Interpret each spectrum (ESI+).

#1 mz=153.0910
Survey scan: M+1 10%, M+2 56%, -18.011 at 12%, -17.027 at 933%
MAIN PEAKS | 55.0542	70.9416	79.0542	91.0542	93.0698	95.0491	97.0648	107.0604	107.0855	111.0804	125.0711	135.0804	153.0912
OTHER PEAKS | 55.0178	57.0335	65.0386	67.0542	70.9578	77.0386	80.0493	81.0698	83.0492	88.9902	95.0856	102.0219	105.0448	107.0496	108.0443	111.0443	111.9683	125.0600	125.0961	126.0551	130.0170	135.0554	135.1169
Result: Ion formula C9H13O2+; adduct and structure open. tR 5.7 min. CE 35.

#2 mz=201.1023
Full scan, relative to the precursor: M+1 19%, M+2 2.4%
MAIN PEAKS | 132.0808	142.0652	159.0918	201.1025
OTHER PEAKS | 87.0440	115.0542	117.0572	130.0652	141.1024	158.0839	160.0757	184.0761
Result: Ion formula C12H13N2O+; adduct and structure open. tR 5.7 min. CE 35.

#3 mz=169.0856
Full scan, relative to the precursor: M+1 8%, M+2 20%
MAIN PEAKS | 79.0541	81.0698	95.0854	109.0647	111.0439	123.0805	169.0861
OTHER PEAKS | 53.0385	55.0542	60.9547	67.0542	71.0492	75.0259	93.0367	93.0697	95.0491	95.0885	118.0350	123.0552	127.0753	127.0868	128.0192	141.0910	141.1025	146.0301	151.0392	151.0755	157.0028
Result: Likely formula C9H12O3 ([M+H]+, ion C9H13O3+). tR 6.2 min. CE 35.
Ranked candidates for C9H12O3 [M+H]+: 3-methyl-2-(3-oxobutyl)-2H-furan-5-one, CC(=O)CCC1OC(=O)C=C1C, p=0.15; 3,5-dimethyl-5-(2-oxopropyl)furan-2-one, CC(=O)CC1(C)C=C(C)C(=O)O1, p=0.14; CC(=O)CCC1=C(C)COC1=O (in silico), p=0.05; none of these, p=0.66

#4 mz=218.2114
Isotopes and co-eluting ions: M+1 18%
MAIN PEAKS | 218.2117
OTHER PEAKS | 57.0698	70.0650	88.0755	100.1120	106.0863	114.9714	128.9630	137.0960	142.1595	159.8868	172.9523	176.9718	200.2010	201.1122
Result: Ion formula C12H28NO2+; adduct and structure open. tR 5.9 min. CE 35.
Ranked candidates: 2-[2-hydroxyethyl(octyl)amino]ethanol, CCCCCCCCN(CCO)CCO as [M+H]+, p=0.30; Dodecanoic acid, CCCCCCCCCCCC(=O)O as [M+NH4]+, p=0.25; none of these, p=0.45

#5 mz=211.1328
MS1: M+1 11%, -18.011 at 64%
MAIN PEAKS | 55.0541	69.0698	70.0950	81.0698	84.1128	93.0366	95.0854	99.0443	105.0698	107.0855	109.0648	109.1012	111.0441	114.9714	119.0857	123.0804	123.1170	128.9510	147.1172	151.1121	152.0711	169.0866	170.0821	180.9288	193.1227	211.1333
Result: Ion formula C12H19O3+; adduct and structure open. tR 5.8 min. CE 35.

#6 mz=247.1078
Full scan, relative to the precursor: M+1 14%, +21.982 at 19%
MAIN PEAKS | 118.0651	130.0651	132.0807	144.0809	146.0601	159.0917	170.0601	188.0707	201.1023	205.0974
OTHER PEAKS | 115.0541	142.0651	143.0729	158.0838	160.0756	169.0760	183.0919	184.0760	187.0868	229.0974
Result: Level 2: N-Acetyltryptophan | C13H14N2O3 | [M+H]+ | CC(O)=NC(Cc1c[nH]c2ccccc12)C(=O)O. (Carboxylic acids and derivatives). tR 5.7 min. CE 35.

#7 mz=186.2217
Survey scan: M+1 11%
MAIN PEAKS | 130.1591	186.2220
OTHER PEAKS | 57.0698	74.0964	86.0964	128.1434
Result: Tributylamine, C12H27N, [M+H]+, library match (level 2). SMILES CCCCN(CCCC)CCCC. tR 6.0 min. CE 35.

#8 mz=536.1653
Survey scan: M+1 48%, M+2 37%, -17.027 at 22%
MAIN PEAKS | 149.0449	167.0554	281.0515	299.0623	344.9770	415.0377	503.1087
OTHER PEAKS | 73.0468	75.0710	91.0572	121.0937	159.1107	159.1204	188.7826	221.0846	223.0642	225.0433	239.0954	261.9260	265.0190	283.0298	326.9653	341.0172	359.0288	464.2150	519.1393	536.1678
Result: No confident match or formula. tR 6.3 min. CE 35.

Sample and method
Species: Homo sapiens
Acquired on: Thermo Orbitrap Fusion Lumos Tribrid
Method: reversed-phase positive mode
Material: pre-infusion CD19 CAR-T cells
Clinical group: leukemia
Sample: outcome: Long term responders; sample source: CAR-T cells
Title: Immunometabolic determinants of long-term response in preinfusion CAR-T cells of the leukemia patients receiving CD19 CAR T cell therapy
